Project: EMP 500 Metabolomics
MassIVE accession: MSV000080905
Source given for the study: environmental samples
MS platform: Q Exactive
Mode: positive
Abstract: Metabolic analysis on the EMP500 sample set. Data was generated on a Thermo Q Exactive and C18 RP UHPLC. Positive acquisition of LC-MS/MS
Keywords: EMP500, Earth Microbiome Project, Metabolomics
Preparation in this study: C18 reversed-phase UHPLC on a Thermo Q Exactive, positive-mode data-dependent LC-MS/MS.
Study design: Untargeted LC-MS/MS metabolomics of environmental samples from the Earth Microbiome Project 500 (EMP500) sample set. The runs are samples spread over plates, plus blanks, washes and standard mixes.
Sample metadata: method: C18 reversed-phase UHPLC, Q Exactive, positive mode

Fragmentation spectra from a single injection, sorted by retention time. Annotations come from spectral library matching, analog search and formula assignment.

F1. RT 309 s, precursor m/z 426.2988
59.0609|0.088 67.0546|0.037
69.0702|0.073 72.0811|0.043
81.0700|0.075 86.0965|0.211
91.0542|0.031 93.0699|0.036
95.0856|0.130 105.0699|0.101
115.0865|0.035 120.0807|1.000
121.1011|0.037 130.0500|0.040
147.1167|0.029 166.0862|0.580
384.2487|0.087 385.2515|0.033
Marker ions: 120.0807 phenylalanine immonium. Tentative: FA 18:3 amide of phenylalanine (C27H39NO3, [M+H]+).

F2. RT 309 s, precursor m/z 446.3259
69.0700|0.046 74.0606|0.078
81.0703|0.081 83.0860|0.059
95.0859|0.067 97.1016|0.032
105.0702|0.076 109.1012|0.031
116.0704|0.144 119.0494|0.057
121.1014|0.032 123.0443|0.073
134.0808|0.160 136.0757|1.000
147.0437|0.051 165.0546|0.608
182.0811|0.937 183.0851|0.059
Composition C27H44NO4+; not identified further. Estimated probability 1.00.

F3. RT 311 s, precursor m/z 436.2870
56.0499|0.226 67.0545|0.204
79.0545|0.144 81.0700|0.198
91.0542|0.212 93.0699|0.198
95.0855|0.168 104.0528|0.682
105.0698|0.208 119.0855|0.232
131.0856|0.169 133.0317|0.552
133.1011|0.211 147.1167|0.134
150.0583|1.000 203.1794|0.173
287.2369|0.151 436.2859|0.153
Ion C25H42NO3S+, likely [M+H]+ of C25H41NO3S; structure open. Estimated probability 0.97.

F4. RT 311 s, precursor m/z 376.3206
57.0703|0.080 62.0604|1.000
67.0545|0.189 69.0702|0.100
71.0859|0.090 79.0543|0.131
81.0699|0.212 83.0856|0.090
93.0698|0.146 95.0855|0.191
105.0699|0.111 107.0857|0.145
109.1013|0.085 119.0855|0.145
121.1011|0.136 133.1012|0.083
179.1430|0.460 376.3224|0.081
N-acylethanolamine; NAE 22:4; C24H41NO2; [M+H]+.

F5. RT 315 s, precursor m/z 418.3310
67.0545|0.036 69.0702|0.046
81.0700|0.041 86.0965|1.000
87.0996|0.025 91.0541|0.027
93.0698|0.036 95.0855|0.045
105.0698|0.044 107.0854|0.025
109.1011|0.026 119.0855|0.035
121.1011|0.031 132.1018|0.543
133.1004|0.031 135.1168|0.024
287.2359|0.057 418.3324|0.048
Ion C26H44NO3+, likely [M+H]+ of C26H43NO3; structure open. Estimated probability 0.95.

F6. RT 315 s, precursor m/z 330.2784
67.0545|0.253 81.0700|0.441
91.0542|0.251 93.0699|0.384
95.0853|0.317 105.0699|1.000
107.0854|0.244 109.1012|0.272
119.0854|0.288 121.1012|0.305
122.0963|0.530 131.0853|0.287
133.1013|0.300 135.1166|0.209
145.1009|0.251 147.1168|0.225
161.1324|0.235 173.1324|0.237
Composition C22H36NO+; not identified further. Estimated probability 0.96.

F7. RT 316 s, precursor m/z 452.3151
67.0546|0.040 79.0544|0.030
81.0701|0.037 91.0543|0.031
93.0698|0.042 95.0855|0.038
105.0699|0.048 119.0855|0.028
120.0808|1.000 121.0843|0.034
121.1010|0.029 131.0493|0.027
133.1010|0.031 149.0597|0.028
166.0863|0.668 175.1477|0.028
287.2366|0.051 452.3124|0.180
Ion C29H42NO3+, likely [M+H]+ of C29H41NO3; structure open. Estimated probability 0.97.

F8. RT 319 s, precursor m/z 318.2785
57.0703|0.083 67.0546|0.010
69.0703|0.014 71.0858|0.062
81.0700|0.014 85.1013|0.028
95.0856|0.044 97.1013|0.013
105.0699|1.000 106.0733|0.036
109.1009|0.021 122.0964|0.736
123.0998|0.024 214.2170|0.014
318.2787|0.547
Composition C21H36NO+; not identified further. Estimated probability 1.00.

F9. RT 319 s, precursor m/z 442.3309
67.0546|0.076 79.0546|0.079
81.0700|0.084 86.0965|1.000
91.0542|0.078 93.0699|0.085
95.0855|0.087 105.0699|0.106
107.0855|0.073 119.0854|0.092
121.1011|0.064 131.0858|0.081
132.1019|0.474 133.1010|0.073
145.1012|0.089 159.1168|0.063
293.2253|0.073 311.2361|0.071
Ion C28H44NO3+, likely [M+H]+ of C28H43NO3; structure open. Estimated probability 0.94.

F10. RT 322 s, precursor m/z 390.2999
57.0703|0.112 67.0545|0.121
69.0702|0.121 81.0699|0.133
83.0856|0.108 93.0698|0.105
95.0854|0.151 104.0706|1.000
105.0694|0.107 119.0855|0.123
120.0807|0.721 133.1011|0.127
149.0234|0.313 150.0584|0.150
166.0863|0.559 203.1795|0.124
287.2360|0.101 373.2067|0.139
Ion formula probably C24H40NO3+. Estimated probability 0.89.

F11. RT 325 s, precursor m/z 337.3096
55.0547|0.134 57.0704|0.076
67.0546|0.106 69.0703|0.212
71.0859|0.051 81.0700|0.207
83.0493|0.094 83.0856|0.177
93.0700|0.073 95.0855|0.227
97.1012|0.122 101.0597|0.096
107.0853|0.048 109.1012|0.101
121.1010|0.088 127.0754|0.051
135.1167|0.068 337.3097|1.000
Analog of FA 22:1; mass difference -2.0157, -H2. Likely C22H40O2, observed as [M+H]+. Suggests two fewer hydrogens (one more ring or double bond). The formula is firmer than the structure.

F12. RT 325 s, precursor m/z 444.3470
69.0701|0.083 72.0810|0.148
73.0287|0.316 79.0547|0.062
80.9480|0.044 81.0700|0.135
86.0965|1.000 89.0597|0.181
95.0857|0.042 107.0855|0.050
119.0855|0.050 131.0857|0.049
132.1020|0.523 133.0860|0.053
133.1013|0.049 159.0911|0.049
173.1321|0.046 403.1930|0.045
Ion C28H46NO3+, likely [M+H]+ of C28H45NO3; structure open. Likely class: Carboxylic acids and derivatives. Estimated probability 0.93.

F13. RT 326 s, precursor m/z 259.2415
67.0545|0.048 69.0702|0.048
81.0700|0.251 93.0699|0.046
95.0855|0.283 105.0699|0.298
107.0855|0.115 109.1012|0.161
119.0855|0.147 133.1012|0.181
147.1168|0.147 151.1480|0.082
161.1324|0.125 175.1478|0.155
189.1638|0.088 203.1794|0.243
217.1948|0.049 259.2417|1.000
Assigned ions: 105.0699 C8H9+, 95.0855 C7H11+, 81.0700 C6H9+. Composition C19H31+; not identified further. Estimated probability 1.00.

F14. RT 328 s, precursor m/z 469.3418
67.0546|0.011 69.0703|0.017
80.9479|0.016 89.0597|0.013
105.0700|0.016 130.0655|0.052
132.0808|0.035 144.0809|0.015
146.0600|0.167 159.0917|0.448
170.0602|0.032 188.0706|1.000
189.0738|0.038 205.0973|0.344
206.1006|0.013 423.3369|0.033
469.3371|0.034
Fragment formulas: 188.0706 C11H10NO2+, 159.0917 C10H11N2+. Ion C29H45N2O3+, likely [M+H]+ of C29H44N2O3; structure open. Estimated probability 0.99.

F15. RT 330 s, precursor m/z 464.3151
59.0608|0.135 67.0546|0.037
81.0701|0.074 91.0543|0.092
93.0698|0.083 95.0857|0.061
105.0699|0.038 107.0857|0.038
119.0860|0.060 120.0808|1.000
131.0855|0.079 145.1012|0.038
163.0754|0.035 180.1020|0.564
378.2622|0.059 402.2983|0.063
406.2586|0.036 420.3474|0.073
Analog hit: FA 20:5 amide of phenylalanine | [M+H]+ | delta +14.0157 | +CH2. Likely C30H41NO3, observed as [M+H]+. The link is tentative.

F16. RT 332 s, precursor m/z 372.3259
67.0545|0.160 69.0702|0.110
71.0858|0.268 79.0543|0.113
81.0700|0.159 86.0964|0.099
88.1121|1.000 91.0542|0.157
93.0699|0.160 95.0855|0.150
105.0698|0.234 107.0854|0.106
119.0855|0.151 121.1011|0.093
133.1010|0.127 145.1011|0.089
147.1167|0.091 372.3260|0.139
Composition C25H42NO+; not identified further. Likely class: Fatty Acyls. Estimated probability 1.00.
Candidates, with the chance of each: amylamine-C20:5, CCC=CCC=CCC=CCC=CCC=CCCCC(=O)NCCCCC as [M+H]+, p=0.07; CCCCCNC(=O)CCCC=CCC=CCC=CC=CC(O)CCCCC as [M+H-H2O]+ (in silico), p=0.06; other, p=0.87

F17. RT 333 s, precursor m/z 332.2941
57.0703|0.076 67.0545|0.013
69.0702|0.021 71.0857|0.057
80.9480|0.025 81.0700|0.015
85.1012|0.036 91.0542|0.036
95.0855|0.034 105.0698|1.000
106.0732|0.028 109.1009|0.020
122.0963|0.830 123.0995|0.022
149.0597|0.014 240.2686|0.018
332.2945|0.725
Peaks explained: 122.0963 C8H12N+, 105.0698 C8H9+. Ion C22H38NO+, likely [M+H]+ of C22H37NO; structure open. Estimated probability 0.99.
Candidates for C22H37NO [M+H]+, with the chance of each: phenylethylamide 331, CCCCCCCCCCCCCC(=O)NCCc1ccccc1, p=0.30; other, p=0.70

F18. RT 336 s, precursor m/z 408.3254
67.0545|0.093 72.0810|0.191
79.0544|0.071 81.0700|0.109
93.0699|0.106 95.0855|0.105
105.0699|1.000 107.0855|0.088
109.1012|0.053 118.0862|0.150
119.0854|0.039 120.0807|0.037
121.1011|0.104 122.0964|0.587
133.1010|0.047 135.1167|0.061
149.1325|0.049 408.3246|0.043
Main product ions: 122.0964 C8H12N+, 105.0699 C8H9+. Ion C28H42NO+, likely [M+H]+ of C28H41NO; structure open. Estimated probability 0.94.

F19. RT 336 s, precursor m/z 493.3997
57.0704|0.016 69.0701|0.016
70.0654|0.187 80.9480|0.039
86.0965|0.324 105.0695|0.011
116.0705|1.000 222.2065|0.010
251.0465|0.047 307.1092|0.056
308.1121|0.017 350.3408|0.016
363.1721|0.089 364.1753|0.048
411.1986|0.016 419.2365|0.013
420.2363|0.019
Fragment formulas: 116.0705 C5H10NO2+, 86.0965 C5H12N+. Ion C29H53N2O4+, likely [M+H]+ of C29H52N2O4; structure open. Likely class: Carboxylic acids and derivatives. Estimated probability 0.96.

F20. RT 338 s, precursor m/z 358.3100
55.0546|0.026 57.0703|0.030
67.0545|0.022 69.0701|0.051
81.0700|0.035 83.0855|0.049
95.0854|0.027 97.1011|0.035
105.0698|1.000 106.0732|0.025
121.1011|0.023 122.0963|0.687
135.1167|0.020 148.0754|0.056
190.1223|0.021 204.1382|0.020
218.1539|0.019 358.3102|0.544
Main product ions: 148.0754 C9H10NO+, 122.0963 C8H12N+, 105.0698 C8H9+, 83.0855 C6H11+, 69.0701 C5H9+. Ion C24H40NO+, likely [M+H]+ of C24H39NO; structure open. Estimated probability 0.95.

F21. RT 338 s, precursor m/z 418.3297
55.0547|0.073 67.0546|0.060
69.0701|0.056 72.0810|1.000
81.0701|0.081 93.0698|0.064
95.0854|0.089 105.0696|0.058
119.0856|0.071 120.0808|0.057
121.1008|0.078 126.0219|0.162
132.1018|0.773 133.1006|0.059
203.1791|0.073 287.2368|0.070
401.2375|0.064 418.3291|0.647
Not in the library, but it fragments like FA 20:4 amide of norvaline offset by +14.0157 = +CH2. Likely C26H43NO3, observed as [M+H]+. Most simply one more CH2 (methylated form or homolog), position undetermined. The link is tentative.

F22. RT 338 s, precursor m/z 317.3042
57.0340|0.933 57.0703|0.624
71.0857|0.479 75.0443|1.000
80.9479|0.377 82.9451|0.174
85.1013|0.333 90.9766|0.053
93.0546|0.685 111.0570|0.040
Level 3: C19H40O3 | [M+H]+ | MG O-16:0 or isomer.

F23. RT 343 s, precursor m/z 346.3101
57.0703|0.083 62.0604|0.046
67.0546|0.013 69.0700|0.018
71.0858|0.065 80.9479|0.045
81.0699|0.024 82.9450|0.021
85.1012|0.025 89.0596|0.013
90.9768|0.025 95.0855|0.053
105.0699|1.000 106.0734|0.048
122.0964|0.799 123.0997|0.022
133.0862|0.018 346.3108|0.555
Peaks explained: 122.0964 C8H12N+, 105.0699 C8H9+, 71.0858 C5H11+, 57.0703 C4H9+. Ion C23H40NO+, likely [M+H]+ of C23H39NO; structure open. Estimated probability 0.97.
Candidates for C23H39NO [M+H]+, with the chance of each: N-(2-phenylethyl)pentadecanamide, CCCCCCCCCCCCCCC(=O)NCCc1ccccc1, p=0.05; other, p=0.95

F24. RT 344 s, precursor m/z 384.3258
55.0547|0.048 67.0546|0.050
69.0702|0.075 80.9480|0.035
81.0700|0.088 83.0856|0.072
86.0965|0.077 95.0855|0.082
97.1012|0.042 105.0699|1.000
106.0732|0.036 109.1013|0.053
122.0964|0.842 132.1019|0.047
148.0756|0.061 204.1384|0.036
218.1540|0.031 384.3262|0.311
Peaks explained: 122.0964 C8H12N+, 105.0699 C8H9+, 95.0855 C7H11+, 81.0700 C6H9+. Ion C26H42NO+, likely [M+H]+ of C26H41NO; structure open. Estimated probability 0.73.

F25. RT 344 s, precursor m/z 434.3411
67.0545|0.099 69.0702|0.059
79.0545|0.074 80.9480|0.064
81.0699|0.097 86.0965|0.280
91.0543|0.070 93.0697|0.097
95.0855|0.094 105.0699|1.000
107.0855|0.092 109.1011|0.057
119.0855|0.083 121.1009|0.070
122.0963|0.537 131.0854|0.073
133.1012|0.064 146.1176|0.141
Ion C30H44NO+, likely [M+H]+ of C30H43NO; structure open. Estimated probability 0.83.

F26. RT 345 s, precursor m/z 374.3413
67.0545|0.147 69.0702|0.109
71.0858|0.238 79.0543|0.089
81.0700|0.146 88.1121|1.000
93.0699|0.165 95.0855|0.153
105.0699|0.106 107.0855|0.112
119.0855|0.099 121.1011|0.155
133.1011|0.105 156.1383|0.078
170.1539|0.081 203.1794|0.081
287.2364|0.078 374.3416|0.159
Peaks explained: 93.0699 C7H9+, 88.1121 C5H14N+, 71.0858 C5H11+. Ion C25H44NO+, likely [M+H]+ of C25H43NO; structure open. Estimated probability 0.95.
Candidates for C25H43NO [M+H]+, with the chance of each: CCCCC=CCC=CCC=CCC=CCCCCC(=O)NCCCCC (in silico), p=0.17; other, p=0.83

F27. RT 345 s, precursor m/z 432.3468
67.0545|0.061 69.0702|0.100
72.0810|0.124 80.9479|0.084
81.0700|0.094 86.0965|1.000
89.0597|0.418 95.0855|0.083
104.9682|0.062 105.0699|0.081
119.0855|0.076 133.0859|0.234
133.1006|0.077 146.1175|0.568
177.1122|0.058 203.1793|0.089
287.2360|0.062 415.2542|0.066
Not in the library, but it fragments like FA 20:4 amide of leucine offset by +14.0157 = +CH2. Formula C27H45NO3, [M+H]+. The link is tentative.

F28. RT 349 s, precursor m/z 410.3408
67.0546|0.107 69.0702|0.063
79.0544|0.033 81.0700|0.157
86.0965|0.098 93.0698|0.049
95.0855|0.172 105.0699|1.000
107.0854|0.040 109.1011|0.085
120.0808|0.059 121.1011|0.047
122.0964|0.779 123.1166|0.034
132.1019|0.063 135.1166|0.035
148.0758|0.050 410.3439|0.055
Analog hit: FA 18:3 amide of phenethylamine | [M+H]+ | delta +28.0313 | +C2H4. Ion C28H44NO+, neutral C28H43NO. Probably C2H4 more (chain two carbons longer, or two methyls); the site is not known.

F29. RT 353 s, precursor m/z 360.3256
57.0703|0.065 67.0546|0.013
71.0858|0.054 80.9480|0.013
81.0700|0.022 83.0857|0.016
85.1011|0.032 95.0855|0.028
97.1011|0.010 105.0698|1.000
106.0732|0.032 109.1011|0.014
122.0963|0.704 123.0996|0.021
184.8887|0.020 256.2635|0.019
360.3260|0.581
Ion C24H42NO+, likely [M+H]+ of C24H41NO; structure open. Estimated probability 0.99.
Candidates for C24H41NO [M+H]+, with the chance of each: C16 0 N-Acyl 2-phenylethylamine, CCCCCCCCCCCCCCCC(=O)NCCc1ccccc1, p=0.30; other, p=0.70
